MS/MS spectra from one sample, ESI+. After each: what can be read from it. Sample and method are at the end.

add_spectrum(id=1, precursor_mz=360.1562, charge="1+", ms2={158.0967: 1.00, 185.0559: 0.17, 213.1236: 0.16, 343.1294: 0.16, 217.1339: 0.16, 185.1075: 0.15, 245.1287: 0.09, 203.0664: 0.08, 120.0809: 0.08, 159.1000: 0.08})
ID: Likely formula C18H21N3O5 ([M+H]+, ion C18H22N3O5+). Retention time: 1.8 min.
Peak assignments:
- m/z 343.1294 C18H19N2O5+
- m/z 245.1287 C14H17N2O2+
- m/z 217.1339 C13H17N2O+
- m/z 213.1236 C10H17N2O3+
- m/z 203.0664 C7H11N2O5+
- m/z 185.1075 C12H13N2+
- m/z 185.0559 C7H9N2O4+
- m/z 158.0967 C11H12N+
Ranked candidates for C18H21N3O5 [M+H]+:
- CC1NC(C(=O)NC(CCC(=O)O)C(=O)O)Cc2c1[nH]c1ccccc21 (in silico), p=0.14
- something else, p=0.86

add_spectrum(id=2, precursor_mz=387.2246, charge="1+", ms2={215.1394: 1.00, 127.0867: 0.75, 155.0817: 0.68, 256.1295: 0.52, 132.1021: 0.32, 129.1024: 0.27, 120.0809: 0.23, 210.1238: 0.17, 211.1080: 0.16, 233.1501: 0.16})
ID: Likely formula C17H30N4O6 ([M+H]+, ion C17H31N4O6+). Retention time: 1.8 min.
Peak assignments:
- m/z 256.1295 C11H18N3O4+
- m/z 233.1501 C10H21N2O4+
- m/z 215.1394 C10H19N2O3+
- m/z 211.1080 C10H15N2O3+
- m/z 210.1238 C10H16N3O2+
- m/z 155.0817 C7H11N2O2+
- m/z 132.1021 C6H14NO2+
- m/z 127.0867 C6H11N2O+

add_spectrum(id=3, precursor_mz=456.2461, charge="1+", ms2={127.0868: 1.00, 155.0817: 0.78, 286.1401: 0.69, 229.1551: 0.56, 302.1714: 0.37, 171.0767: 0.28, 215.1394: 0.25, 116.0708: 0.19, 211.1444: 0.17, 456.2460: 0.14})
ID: Likely formula C20H33N5O7 ([M+H]+, ion C20H34N5O7+). Retention time: 1.8 min.
Peak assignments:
- m/z 456.2460 precursor
- m/z 302.1714 C13H24N3O5+
- m/z 286.1401 C12H20N3O5+
- m/z 229.1551 C11H21N2O3+
- m/z 215.1394 C10H19N2O3+
- m/z 211.1444 C11H19N2O2+
- m/z 171.0767 C7H11N2O3+
- m/z 155.0817 C7H11N2O2+
- m/z 127.0868 C6H11N2O+
- m/z 116.0708 C5H10NO2+

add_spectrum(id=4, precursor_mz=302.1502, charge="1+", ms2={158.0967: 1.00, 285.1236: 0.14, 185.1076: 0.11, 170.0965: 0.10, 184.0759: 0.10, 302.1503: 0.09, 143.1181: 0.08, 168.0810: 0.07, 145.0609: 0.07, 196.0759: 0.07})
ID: Likely formula C16H19N3O3 ([M+H]+, ion C16H20N3O3+). Retention time: 1.9 min.
Peak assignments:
- m/z 302.1503 precursor
- m/z 285.1236 C16H17N2O3+
- m/z 196.0759 C13H10NO+
- m/z 185.1076 C12H13N2+
- m/z 184.0759 C12H10NO+
- m/z 170.0965 C12H12N+
- m/z 168.0810 C12H10N+
- m/z 158.0967 C11H12N+
- m/z 145.0609 C5H9N2O3+
- m/z 143.1181 C7H15N2O+
Ranked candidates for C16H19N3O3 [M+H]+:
- CC(NC(=O)C1Cc2c([nH]c3ccccc23)C(C)N1)C(=O)O (in silico), p=0.16
- something else, p=0.84

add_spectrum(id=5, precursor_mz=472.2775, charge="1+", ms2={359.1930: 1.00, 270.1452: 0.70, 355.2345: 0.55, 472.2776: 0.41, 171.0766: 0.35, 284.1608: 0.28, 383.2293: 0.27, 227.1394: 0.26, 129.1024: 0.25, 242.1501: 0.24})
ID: Likely formula C21H37N5O7 ([M+H]+, ion C21H38N5O7+). Retention time: 1.9 min.
Peak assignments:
- m/z 472.2776 precursor
- m/z 383.2293 C18H31N4O5+
- m/z 359.1930 C15H27N4O6+
- m/z 355.2345 C17H31N4O4+
- m/z 284.1608 C13H22N3O4+
- m/z 270.1452 C12H20N3O4+
- m/z 242.1501 C11H20N3O3+
- m/z 227.1394 C11H19N2O3+
- m/z 171.0766 C7H11N2O3+

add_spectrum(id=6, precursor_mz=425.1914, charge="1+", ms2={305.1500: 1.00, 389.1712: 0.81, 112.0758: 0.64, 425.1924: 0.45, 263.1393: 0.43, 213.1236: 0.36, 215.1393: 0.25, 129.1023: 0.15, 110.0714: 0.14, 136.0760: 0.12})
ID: Likely formula C20H28N2O8 ([M+H]+, ion C20H29N2O8+). Retention time: 1.9 min.
Peak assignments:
- m/z 425.1924 precursor
- m/z 389.1712 C20H25N2O6+
- m/z 305.1500 C16H21N2O4+
- m/z 263.1393 C14H19N2O3+
- m/z 215.1393 C10H19N2O3+
- m/z 213.1236 C10H17N2O3+
- m/z 136.0760 C8H10NO+
- m/z 112.0758 C6H10NO+

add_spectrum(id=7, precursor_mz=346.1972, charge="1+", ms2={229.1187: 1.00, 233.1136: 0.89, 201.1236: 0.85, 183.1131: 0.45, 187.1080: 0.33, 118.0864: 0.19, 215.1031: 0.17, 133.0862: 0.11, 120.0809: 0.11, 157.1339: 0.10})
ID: Likely formula C15H27N3O6 ([M+H]+, ion C15H28N3O6+). Retention time: 2.0 min.
Peak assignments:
- m/z 233.1136 C9H17N2O5+
- m/z 229.1187 C10H17N2O4+
- m/z 215.1031 C9H15N2O4+
- m/z 201.1236 C9H17N2O3+
- m/z 187.1080 C8H15N2O3+
- m/z 183.1131 C9H15N2O2+
- m/z 157.1339 C8H17N2O+
- m/z 133.0862 C6H13O3+
- m/z 118.0864 C5H12NO2+

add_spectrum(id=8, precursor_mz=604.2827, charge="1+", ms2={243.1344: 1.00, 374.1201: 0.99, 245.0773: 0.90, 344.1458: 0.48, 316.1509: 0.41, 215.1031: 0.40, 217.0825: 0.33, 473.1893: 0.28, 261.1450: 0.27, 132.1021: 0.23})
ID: Likely formula C25H41N5O12 ([M+H]+, ion C25H42N5O12+). Retention time: 2.0 min.
Peak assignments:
- m/z 473.1893 C19H29N4O10+
- m/z 374.1201 C14H20N3O9+
- m/z 344.1458 C14H22N3O7+
- m/z 316.1509 C13H22N3O6+
- m/z 261.1450 C11H21N2O5+
- m/z 245.0773 C9H13N2O6+
- m/z 243.1344 C11H19N2O4+
- m/z 217.0825 C8H13N2O5+
- m/z 215.1031 C9H15N2O4+
- m/z 132.1021 C6H14NO2+

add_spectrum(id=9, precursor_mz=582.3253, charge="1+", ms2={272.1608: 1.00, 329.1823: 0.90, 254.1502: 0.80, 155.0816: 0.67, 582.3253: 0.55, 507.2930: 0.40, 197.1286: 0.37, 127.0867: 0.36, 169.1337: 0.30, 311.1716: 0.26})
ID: Likely formula C26H43N7O8 ([M+H]+, ion C26H44N7O8+). Class: Polypeptides. Retention time: 2.0 min.
Peak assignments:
- m/z 582.3253 precursor
- m/z 507.2930 C24H39N6O6+
- m/z 329.1823 C14H25N4O5+
- m/z 311.1716 C14H23N4O4+
- m/z 272.1608 C12H22N3O4+
- m/z 254.1502 C12H20N3O3+
- m/z 197.1286 C10H17N2O2+
- m/z 169.1337 C9H17N2O+
- m/z 155.0816 C7H11N2O2+
- m/z 127.0867 C6H11N2O+

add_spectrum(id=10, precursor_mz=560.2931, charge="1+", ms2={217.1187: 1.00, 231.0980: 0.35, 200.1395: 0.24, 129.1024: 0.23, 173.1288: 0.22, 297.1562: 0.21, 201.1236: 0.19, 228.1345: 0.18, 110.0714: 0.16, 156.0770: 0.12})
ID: Likely formula C24H41N5O10 ([M+H]+, ion C24H42N5O10+). Retention time: 2.0 min.
Peak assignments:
- m/z 297.1562 C13H21N4O4+
- m/z 231.0980 C9H15N2O5+
- m/z 228.1345 C10H18N3O3+
- m/z 217.1187 C9H17N2O4+
- m/z 201.1236 C9H17N2O3+
- m/z 200.1395 C9H18N3O2+
- m/z 173.1288 C8H17N2O2+
- m/z 156.0770 C6H10N3O2+
- m/z 110.0714 C5H8N3+

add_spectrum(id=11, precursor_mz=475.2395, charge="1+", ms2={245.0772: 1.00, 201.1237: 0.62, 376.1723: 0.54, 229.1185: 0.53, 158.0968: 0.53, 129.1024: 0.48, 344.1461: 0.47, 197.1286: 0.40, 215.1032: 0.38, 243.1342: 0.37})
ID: Likely formula C20H34N4O9 ([M+H]+, ion C20H35N4O9+). Class: Polypeptides. Retention time: 2.0 min.
Peak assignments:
- m/z 376.1723 C15H26N3O8+
- m/z 344.1461 C14H22N3O7+
- m/z 245.0772 C9H13N2O6+
- m/z 243.1342 C11H19N2O4+
- m/z 229.1185 C10H17N2O4+
- m/z 215.1032 C9H15N2O4+
- m/z 201.1237 C9H17N2O3+
- m/z 197.1286 C10H17N2O2+
- m/z 158.0968 C11H12N+

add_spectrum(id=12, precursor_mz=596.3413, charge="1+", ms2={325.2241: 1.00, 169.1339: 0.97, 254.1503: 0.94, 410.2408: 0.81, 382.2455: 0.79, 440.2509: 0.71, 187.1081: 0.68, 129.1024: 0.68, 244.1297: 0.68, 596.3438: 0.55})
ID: Likely formula C27H45N7O8 ([M+H]+, ion C27H46N7O8+). Class: Polypeptides. Retention time: 2.0 min.
Peak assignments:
- m/z 596.3438 precursor
- m/z 440.2509 C20H34N5O6+
- m/z 410.2408 C19H32N5O5+
- m/z 382.2455 C18H32N5O4+
- m/z 325.2241 C16H29N4O3+
- m/z 254.1503 C12H20N3O3+
- m/z 244.1297 C10H18N3O4+
- m/z 187.1081 C8H15N2O3+
- m/z 169.1339 C9H17N2O+
Ranked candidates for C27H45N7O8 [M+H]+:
- CC(NC(=O)C1CCCN1C(=O)CNC(=O)C(NC(=O)C1CCCN1C(=O)CNC(=O)C(N)C(C)C)C(C)C)C(=O)O (in silico), p=0.13
- something else, p=0.87

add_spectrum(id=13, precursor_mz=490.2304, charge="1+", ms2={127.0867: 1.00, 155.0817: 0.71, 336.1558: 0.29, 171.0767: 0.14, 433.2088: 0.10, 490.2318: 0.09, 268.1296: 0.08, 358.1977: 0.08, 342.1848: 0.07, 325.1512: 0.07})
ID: Likely formula C23H31N5O7 ([M+H]+, ion C23H32N5O7+). Class: Polypeptides. Retention time: 2.1 min.
Peak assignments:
- m/z 490.2318 precursor
- m/z 433.2088 C21H29N4O6+
- m/z 358.1977 C16H28N3O6+
- m/z 336.1558 C16H22N3O5+
- m/z 325.1512 C14H21N4O5+
- m/z 268.1296 C12H18N3O4+
- m/z 171.0767 C7H11N2O3+
- m/z 155.0817 C7H11N2O2+
- m/z 127.0867 C6H11N2O+
Ranked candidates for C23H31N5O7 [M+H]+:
- NCC(=O)N1CCCC1C(=O)N1CC(O)CC1C(=O)NCC(=O)NC(Cc1ccccc1)C(=O)O (in silico), p=0.19
- something else, p=0.81

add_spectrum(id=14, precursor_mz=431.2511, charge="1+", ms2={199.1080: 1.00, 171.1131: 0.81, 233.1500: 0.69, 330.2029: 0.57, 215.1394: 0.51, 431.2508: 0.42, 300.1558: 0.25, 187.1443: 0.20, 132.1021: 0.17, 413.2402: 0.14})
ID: Likely formula C19H34N4O7 ([M+H]+, ion C19H35N4O7+). Retention time: 2.1 min.
Peak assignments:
- m/z 431.2508 precursor
- m/z 413.2402 C19H33N4O6+
- m/z 330.2029 C15H28N3O5+
- m/z 300.1558 C13H22N3O5+
- m/z 233.1500 C10H21N2O4+
- m/z 215.1394 C10H19N2O3+
- m/z 199.1080 C9H15N2O3+
- m/z 187.1443 C9H19N2O2+
- m/z 171.1131 C8H15N2O2+
- m/z 132.1021 C6H14NO2+

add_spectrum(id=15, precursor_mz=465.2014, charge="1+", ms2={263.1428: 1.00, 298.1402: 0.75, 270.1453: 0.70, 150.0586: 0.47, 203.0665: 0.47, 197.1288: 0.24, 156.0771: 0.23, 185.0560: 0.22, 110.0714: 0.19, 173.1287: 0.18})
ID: Likely formula C18H32N4O8S ([M+H]+, ion C18H33N4O8S+). Retention time: 2.1 min.
Peak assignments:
- m/z 298.1402 C13H20N3O5+
- m/z 270.1453 C12H20N3O4+
- m/z 263.1428 C11H23N2O3S+
- m/z 203.0665 C7H11N2O5+
- m/z 197.1288 C10H17N2O2+
- m/z 185.0560 C7H9N2O4+
- m/z 173.1287 C8H17N2O2+
- m/z 156.0771 C6H10N3O2+
- m/z 150.0586 C5H12NO2S+
- m/z 110.0714 C5H8N3+

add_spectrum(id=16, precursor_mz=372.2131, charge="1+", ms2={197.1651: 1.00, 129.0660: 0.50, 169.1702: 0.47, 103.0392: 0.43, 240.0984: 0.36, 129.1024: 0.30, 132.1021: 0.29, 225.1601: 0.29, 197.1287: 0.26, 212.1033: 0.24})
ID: Likely formula C17H29N3O6 ([M+H]+, ion C17H30N3O6+). Retention time: 2.1 min.
Peak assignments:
- m/z 240.0984 C10H14N3O4+
- m/z 225.1601 C12H21N2O2+
- m/z 212.1033 C9H14N3O3+
- m/z 197.1651 C11H21N2O+
- m/z 197.1287 C10H17N2O2+
- m/z 169.1702 C10H21N2+
- m/z 132.1021 C6H14NO2+
- m/z 129.0660 C5H9N2O2+
- m/z 103.0392 C4H7O3+

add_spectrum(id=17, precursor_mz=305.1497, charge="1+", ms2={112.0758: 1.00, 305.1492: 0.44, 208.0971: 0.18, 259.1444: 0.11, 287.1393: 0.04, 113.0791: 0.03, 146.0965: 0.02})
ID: Likely formula C16H20N2O4 ([M+H]+, ion C16H21N2O4+). Retention time: 2.1 min.
Peak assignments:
- m/z 305.1492 precursor
- m/z 259.1444 C15H19N2O2+
- m/z 208.0971 C11H14NO3+
- m/z 112.0758 C6H10NO+
Ranked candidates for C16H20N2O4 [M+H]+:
- CC(=O)N1CCCC1C(=O)NC(Cc1ccccc1)C(=O)O, p=0.23
- CC(=O)NC(Cc1ccccc1)C(=O)N1CCCC1C(=O)O, p=0.04
- something else, p=0.73

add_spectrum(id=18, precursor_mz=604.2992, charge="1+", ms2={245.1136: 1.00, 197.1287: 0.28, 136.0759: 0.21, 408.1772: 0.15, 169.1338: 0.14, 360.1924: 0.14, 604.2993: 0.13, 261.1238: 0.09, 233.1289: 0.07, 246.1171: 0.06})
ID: Likely formula C29H41N5O9 ([M+H]+, ion C29H42N5O9+). Retention time: 2.1 min.
Peak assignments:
- m/z 604.2993 precursor
- m/z 408.1772 C19H26N3O7+
- m/z 360.1924 C19H26N3O4+
- m/z 261.1238 C14H17N2O3+
- m/z 245.1136 C10H17N2O5+
- m/z 233.1289 C13H17N2O2+
- m/z 197.1287 C10H17N2O2+
- m/z 169.1338 C9H17N2O+
- m/z 136.0759 C8H10NO+
Ranked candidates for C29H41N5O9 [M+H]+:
- CC(C)C(N)C(=O)N1CCCC1C(=O)NC(Cc1ccc(O)cc1)C(=O)N1CCCC1C(=O)NC(CCC(=O)O)C(=O)O (in silico), p=0.22
- something else, p=0.78

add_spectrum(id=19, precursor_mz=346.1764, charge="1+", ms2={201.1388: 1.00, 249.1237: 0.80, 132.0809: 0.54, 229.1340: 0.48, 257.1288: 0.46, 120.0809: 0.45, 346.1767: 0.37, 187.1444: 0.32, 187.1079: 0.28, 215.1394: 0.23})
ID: Ion formula C18H24N3O4+; adduct and structure open. This ion alone may not settle the call. Retention time: 2.1 min.
Peak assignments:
- m/z 346.1767 precursor
- m/z 257.1288 C15H17N2O2+
- m/z 249.1237 C13H17N2O3+
- m/z 229.1340 C14H17N2O+
- m/z 215.1394 C10H19N2O3+
- m/z 201.1388 C13H17N2+
- m/z 187.1444 C9H19N2O2+
- m/z 187.1079 C8H15N2O3+
- m/z 132.0809 C9H10N+

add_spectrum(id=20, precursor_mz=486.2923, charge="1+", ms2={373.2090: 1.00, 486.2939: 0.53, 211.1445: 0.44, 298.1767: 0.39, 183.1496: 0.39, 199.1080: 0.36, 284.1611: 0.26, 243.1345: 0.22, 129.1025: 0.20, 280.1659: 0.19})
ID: Likely formula C22H39N5O7 ([M+H]+, ion C22H40N5O7+). Retention time: 2.1 min.
Peak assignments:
- m/z 486.2939 precursor
- m/z 373.2090 C16H29N4O6+
- m/z 298.1767 C14H24N3O4+
- m/z 284.1611 C13H22N3O4+
- m/z 280.1659 C14H22N3O3+
- m/z 243.1345 C11H19N2O4+
- m/z 211.1445 C11H19N2O2+
- m/z 199.1080 C9H15N2O3+
- m/z 183.1496 C10H19N2O+

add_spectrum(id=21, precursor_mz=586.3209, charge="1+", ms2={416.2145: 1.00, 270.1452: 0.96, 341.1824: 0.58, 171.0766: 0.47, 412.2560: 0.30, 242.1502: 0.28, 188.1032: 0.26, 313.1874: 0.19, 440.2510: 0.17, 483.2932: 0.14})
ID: Likely formula C25H43N7O9 ([M+H]+, ion C25H44N7O9+). Retention time: 2.1 min.
Peak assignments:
- m/z 483.2932 C22H39N6O6+
- m/z 440.2510 C20H34N5O6+
- m/z 416.2145 C17H30N5O7+
- m/z 341.1824 C15H25N4O5+
- m/z 313.1874 C14H25N4O4+
- m/z 270.1452 C12H20N3O4+
- m/z 242.1502 C11H20N3O3+
- m/z 188.1032 C7H14N3O3+
- m/z 171.0766 C7H11N2O3+

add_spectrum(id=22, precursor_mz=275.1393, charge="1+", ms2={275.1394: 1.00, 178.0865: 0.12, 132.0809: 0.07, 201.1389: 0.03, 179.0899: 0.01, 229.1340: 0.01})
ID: Likely formula C15H18N2O3 ([M+H]+, ion C15H19N2O3+). Retention time: 2.1 min.
Peak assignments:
- m/z 275.1394 precursor
- m/z 229.1340 C14H17N2O+
- m/z 201.1389 C13H17N2+
- m/z 178.0865 C10H12NO2+
- m/z 132.0809 C9H10N+
Ranked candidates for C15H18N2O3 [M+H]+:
- O=C(O)C1Cc2ccccc2CN1C(=O)C1CCCN1, p=0.16
- O=C(O)C1c2ccccc2CCN1C(=O)C1CCCN1, p=0.05
- O=C(O)C1CCCN1C(=O)C1Cc2ccccc2CN1, p=0.03
- something else, p=0.76

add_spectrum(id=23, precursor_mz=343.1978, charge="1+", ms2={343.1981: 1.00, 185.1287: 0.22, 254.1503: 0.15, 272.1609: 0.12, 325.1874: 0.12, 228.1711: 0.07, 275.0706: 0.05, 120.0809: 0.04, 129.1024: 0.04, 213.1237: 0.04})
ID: Best ion formula, uncertain: C15H27N4O5+. Retention time: 2.2 min.
Peak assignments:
- m/z 343.1981 precursor
- m/z 325.1874 C15H25N4O4+
- m/z 272.1609 C12H22N3O4+
- m/z 254.1503 C12H20N3O3+
- m/z 228.1711 C11H22N3O2+
- m/z 213.1237 C10H17N2O3+
- m/z 185.1287 C9H17N2O2+

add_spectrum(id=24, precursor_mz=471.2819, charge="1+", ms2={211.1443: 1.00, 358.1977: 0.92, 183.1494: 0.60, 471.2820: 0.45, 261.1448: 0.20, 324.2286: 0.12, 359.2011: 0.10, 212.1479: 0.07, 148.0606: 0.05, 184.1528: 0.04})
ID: Likely formula C22H38N4O7 ([M+H]+, ion C22H39N4O7+). Retention time: 2.2 min.
Peak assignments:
- m/z 471.2820 precursor
- m/z 358.1977 C16H28N3O6+
- m/z 324.2286 C17H30N3O3+
- m/z 261.1448 C11H21N2O5+
- m/z 211.1443 C11H19N2O2+
- m/z 183.1494 C10H19N2O+
- m/z 148.0606 C5H10NO4+

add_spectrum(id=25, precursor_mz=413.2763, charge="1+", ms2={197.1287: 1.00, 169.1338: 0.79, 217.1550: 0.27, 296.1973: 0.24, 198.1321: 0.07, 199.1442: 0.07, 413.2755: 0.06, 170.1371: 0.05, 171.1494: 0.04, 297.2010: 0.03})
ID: Likely formula C20H36N4O5 ([M+H]+, ion C20H37N4O5+). Retention time: 2.2 min.
Peak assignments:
- m/z 413.2755 precursor
- m/z 296.1973 C15H26N3O3+
- m/z 217.1550 C10H21N2O3+
- m/z 199.1442 C10H19N2O2+
- m/z 197.1287 C10H17N2O2+
- m/z 171.1494 C9H19N2O+
- m/z 169.1338 C9H17N2O+
Ranked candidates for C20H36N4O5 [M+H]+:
- CC(C)C(NC(=O)C(NC(=O)C(NC(=O)C1CCCN1)C(C)C)C(C)C)C(=O)O (in silico), p=0.19
- something else, p=0.81

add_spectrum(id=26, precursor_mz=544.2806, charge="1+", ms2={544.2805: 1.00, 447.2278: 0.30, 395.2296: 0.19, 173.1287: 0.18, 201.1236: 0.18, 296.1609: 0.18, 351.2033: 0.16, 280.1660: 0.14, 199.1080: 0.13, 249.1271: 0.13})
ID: Likely formula C24H41N5O7S ([M+H]+, ion C24H42N5O7S+). Retention time: 2.2 min.
Peak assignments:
- m/z 544.2805 precursor
- m/z 447.2278 C19H35N4O6S+
- m/z 395.2296 C19H31N4O5+
- m/z 351.2033 C17H27N4O4+
- m/z 296.1609 C14H22N3O4+
- m/z 280.1660 C14H22N3O3+
- m/z 201.1236 C9H17N2O3+
- m/z 199.1080 C9H15N2O3+
- m/z 173.1287 C8H17N2O2+
Ranked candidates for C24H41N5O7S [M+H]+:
- CSCCC(NC(=O)C(NC(=O)C(NC(=O)C1CCCN1C(=O)C1CCCN1)C(C)O)C(C)C)C(=O)O (in silico), p=0.17
- something else, p=0.83

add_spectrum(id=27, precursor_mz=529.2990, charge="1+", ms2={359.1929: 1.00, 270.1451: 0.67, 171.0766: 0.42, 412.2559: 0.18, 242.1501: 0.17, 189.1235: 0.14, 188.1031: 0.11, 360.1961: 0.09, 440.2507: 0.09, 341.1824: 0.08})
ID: Likely formula C23H40N6O8 ([M+H]+, ion C23H41N6O8+). Retention time: 2.2 min.
Peak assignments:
- m/z 440.2507 C20H34N5O6+
- m/z 412.2559 C19H34N5O5+
- m/z 359.1929 C15H27N4O6+
- m/z 341.1824 C15H25N4O5+
- m/z 270.1451 C12H20N3O4+
- m/z 242.1501 C11H20N3O3+
- m/z 189.1235 C8H17N2O3+
- m/z 188.1031 C7H14N3O3+
- m/z 171.0766 C7H11N2O3+

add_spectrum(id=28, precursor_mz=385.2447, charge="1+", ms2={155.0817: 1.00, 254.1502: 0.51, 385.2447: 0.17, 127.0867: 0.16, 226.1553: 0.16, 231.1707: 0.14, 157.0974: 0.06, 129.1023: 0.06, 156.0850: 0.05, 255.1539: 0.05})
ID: Likely formula C18H32N4O5 ([M+H]+, ion C18H33N4O5+). Retention time: 2.2 min.
Peak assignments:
- m/z 385.2447 precursor
- m/z 254.1502 C12H20N3O3+
- m/z 231.1707 C11H23N2O3+
- m/z 226.1553 C11H20N3O2+
- m/z 157.0974 C7H13N2O2+
- m/z 155.0817 C7H11N2O2+
- m/z 127.0867 C6H11N2O+
Ranked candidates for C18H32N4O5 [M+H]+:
- CC(C)CC(NC(=O)C(NC(=O)CNC(=O)C1CCCN1)C(C)C)C(=O)O (in silico), p=0.10
- CCC(C)C(NC(=O)C(NC(=O)CNC(=O)C1CCCN1)C(C)C)C(=O)O (in silico), p=0.07
- something else, p=0.83

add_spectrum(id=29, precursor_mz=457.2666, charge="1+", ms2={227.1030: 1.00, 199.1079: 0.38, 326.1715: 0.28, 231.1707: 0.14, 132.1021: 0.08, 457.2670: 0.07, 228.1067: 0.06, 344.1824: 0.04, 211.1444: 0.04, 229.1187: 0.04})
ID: Likely formula C21H36N4O7 ([M+H]+, ion C21H37N4O7+). Retention time: 2.3 min.
Peak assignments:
- m/z 457.2670 precursor
- m/z 344.1824 C15H26N3O6+
- m/z 326.1715 C15H24N3O5+
- m/z 231.1707 C11H23N2O3+
- m/z 227.1030 C10H15N2O4+
- m/z 211.1444 C11H19N2O2+
- m/z 199.1079 C9H15N2O3+
- m/z 132.1021 C6H14NO2+

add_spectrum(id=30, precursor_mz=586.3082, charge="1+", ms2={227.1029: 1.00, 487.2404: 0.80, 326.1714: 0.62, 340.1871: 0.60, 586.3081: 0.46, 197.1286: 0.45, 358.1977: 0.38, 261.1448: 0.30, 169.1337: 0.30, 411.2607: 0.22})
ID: Likely formula C26H43N5O10 ([M+H]+, ion C26H44N5O10+). Class: Polypeptides. Retention time: 2.3 min.
Peak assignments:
- m/z 586.3081 precursor
- m/z 487.2404 C21H35N4O9+
- m/z 358.1977 C16H28N3O6+
- m/z 340.1871 C16H26N3O5+
- m/z 326.1714 C15H24N3O5+
- m/z 261.1448 C11H21N2O5+
- m/z 227.1029 C10H15N2O4+
- m/z 197.1286 C10H17N2O2+
- m/z 169.1337 C9H17N2O+

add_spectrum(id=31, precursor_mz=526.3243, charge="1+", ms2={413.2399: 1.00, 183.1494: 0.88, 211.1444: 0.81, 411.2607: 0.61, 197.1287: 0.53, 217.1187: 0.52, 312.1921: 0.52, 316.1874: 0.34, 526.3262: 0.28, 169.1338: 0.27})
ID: Likely formula C25H43N5O7 ([M+H]+, ion C25H44N5O7+). Retention time: 2.3 min.
Peak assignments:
- m/z 526.3262 precursor
- m/z 413.2399 C19H33N4O6+
- m/z 411.2607 C20H35N4O5+
- m/z 316.1874 C14H26N3O5+
- m/z 312.1921 C15H26N3O4+
- m/z 217.1187 C9H17N2O4+
- m/z 211.1444 C11H19N2O2+
- m/z 197.1287 C10H17N2O2+
- m/z 183.1494 C10H19N2O+
- m/z 169.1338 C9H17N2O+

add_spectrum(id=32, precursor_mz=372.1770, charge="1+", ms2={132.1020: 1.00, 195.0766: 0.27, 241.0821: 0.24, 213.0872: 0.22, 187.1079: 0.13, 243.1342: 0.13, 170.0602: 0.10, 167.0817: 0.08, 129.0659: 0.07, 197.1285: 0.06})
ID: Likely formula C16H25N3O7 ([M+H]+, ion C16H26N3O7+). Retention time: 2.3 min.
Peak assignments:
- m/z 243.1342 C11H19N2O4+
- m/z 241.0821 C10H13N2O5+
- m/z 213.0872 C9H13N2O4+
- m/z 197.1285 C10H17N2O2+
- m/z 195.0766 C9H11N2O3+
- m/z 187.1079 C8H15N2O3+
- m/z 170.0602 C11H8NO+
- m/z 167.0817 C8H11N2O2+
- m/z 132.1020 C6H14NO2+
- m/z 129.0659 C5H9N2O2+
Ranked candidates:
- Glu-Glu-Ile, CCC(C)C(NC(=O)C(CCC(=O)O)NC(=O)C(N)CCC(=O)O)C(=O)O as [M+H-H2O]+, p=0.05
- Glu-Glu-Leu, CC(C)CC(NC(=O)C(CCC(=O)O)NC(=O)C(N)CCC(=O)O)C(=O)O as [M+H-H2O]+, p=0.04
- CCC(C)C(NC(=O)C(CCC(=O)O)NC(=O)C1CCC(=O)N1)C(=O)O as [M+H]+ (in silico), p=0.04
- something else, p=0.87

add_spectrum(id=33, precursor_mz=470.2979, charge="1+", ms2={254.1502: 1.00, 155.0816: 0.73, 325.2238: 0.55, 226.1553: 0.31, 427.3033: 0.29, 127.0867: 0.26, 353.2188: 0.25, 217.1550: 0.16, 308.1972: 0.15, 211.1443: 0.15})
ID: Likely formula C22H39N5O6 ([M+H]+, ion C22H40N5O6+). Retention time: 2.3 min.
Peak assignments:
- m/z 353.2188 C17H29N4O4+
- m/z 325.2238 C16H29N4O3+
- m/z 308.1972 C16H26N3O3+
- m/z 254.1502 C12H20N3O3+
- m/z 226.1553 C11H20N3O2+
- m/z 217.1550 C10H21N2O3+
- m/z 211.1443 C11H19N2O2+
- m/z 155.0816 C7H11N2O2+
- m/z 127.0867 C6H11N2O+
Ranked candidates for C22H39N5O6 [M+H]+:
- CC(C)C(NC(=O)C(NC(=O)C(NC(=O)C1CCCN1C(=O)CN)C(C)C)C(C)C)C(=O)O (in silico), p=0.12
- something else, p=0.88

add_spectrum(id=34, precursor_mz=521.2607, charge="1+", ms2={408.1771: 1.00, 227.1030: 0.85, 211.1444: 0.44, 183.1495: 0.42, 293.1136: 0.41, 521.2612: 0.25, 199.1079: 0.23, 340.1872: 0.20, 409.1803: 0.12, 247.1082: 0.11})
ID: Likely formula C25H36N4O8 ([M+H]+, ion C25H37N4O8+). Class: Polypeptides. Retention time: 2.4 min.
Peak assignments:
- m/z 521.2612 precursor
- m/z 408.1771 C19H26N3O7+
- m/z 340.1872 C16H26N3O5+
- m/z 293.1136 C14H17N2O5+
- m/z 247.1082 C13H15N2O3+
- m/z 227.1030 C10H15N2O4+
- m/z 211.1444 C11H19N2O2+
- m/z 199.1079 C9H15N2O3+
- m/z 183.1495 C10H19N2O+

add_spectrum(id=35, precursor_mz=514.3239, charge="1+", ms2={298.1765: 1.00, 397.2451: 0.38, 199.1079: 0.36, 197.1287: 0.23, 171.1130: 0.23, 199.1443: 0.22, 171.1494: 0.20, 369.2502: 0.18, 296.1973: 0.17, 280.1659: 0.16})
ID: Likely formula C24H43N5O7 ([M+H]+, ion C24H44N5O7+). Class: Polypeptides. Retention time: 2.4 min.
Peak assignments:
- m/z 397.2451 C19H33N4O5+
- m/z 369.2502 C18H33N4O4+
- m/z 298.1765 C14H24N3O4+
- m/z 296.1973 C15H26N3O3+
- m/z 280.1659 C14H22N3O3+
- m/z 199.1443 C10H19N2O2+
- m/z 199.1079 C9H15N2O3+
- m/z 197.1287 C10H17N2O2+
- m/z 171.1494 C9H19N2O+
- m/z 171.1130 C8H15N2O2+
Ranked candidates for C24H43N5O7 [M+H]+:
- CC(C)C(NC(=O)C(NC(=O)C(NC(=O)C1CCCN1C(=O)C(N)C(C)O)C(C)C)C(C)C)C(=O)O (in silico), p=0.11
- something else, p=0.89

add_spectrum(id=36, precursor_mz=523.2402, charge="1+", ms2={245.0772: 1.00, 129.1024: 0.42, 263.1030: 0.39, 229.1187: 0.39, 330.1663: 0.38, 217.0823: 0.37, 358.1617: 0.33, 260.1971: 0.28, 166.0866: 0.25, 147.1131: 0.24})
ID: Likely formula C24H34N4O9 ([M+H]+, ion C24H35N4O9+). Retention time: 2.4 min.
Peak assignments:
- m/z 358.1617 C15H24N3O7+
- m/z 330.1663 C14H24N3O6+
- m/z 263.1030 C13H15N2O4+
- m/z 260.1971 C12H26N3O3+
- m/z 245.0772 C9H13N2O6+
- m/z 229.1187 C10H17N2O4+
- m/z 217.0823 C8H13N2O5+
- m/z 166.0866 C9H12NO2+
- m/z 147.1131 C6H15N2O2+

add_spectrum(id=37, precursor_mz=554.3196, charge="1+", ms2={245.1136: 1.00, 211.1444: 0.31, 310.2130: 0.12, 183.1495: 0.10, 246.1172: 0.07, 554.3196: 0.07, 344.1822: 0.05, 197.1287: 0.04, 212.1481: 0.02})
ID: Likely formula C26H43N5O8 ([M+H]+, ion C26H44N5O8+). Retention time: 2.4 min.
Peak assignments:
- m/z 554.3196 precursor
- m/z 344.1822 C15H26N3O6+
- m/z 310.2130 C16H28N3O3+
- m/z 245.1136 C10H17N2O5+
- m/z 211.1444 C11H19N2O2+
- m/z 183.1495 C10H19N2O+
Ranked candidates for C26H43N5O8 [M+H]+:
- CC(C)CC(N)C(=O)N1CCCC1C(=O)NC(C(=O)N1CCCC1C(=O)NC(CCC(=O)O)C(=O)O)C(C)C (in silico), p=0.09
- CCC(C)C(N)C(=O)N1CCCC1C(=O)NC(C(=O)N1CCCC1C(=O)NC(CCC(=O)O)C(=O)O)C(C)C (in silico), p=0.03
- something else, p=0.88

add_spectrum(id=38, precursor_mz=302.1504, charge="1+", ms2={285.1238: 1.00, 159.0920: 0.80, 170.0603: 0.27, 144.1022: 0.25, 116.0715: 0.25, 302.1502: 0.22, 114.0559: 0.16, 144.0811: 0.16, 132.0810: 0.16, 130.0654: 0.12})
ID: [M+H]+ of C16H19N3O3. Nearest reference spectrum trp-pro, NC(Cc1c[nH]c2ccccc12)C(=O)N1CCCC1C(=O)O; the fit is partial, so an isomer is as likely. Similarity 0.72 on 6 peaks. Retention time: 2.4 min.
Peak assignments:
- m/z 302.1502 precursor
- m/z 285.1238 C16H17N2O3+
- m/z 170.0603 C11H8NO+
- m/z 159.0920 C10H11N2+
- m/z 144.0811 C10H10N+
- m/z 132.0810 C9H10N+

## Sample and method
Organism or sample type: Pseudomonas sp. OV286
Mass spectrometer: Q Exactive
Study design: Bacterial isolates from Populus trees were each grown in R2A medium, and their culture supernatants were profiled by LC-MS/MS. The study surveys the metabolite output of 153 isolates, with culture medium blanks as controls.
Strain: Pseudomonas sp. OV286
Method: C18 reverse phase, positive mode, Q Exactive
Extract: methanol-water (1:1)
Material: culture supernatant
Medium: R2A
Study: Populus trees 153 microbial isolates
Repository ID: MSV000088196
